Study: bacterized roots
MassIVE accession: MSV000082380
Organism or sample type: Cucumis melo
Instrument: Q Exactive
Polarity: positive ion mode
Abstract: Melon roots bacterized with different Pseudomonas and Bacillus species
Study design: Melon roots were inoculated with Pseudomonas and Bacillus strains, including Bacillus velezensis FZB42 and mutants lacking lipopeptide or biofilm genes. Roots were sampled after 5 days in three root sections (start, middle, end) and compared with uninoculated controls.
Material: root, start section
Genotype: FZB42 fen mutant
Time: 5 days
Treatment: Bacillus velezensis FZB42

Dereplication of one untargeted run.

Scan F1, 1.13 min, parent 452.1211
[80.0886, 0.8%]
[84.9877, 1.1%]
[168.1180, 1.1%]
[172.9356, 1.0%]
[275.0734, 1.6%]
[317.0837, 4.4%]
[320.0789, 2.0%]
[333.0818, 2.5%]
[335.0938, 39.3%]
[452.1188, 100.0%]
No annotation.

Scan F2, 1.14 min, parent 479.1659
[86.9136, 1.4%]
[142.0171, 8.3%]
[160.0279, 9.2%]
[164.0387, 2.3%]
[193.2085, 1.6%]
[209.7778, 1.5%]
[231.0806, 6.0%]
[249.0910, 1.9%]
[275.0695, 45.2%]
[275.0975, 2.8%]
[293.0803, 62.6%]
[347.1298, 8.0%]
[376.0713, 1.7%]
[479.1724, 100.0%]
No annotation.

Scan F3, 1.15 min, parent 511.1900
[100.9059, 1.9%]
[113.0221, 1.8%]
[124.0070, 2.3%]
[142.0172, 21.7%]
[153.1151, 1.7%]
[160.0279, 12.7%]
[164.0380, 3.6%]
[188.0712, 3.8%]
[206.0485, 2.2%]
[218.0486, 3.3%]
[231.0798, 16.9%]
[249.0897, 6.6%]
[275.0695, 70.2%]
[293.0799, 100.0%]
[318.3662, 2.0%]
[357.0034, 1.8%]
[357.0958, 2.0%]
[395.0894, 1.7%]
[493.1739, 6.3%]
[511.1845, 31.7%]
Not annotated.
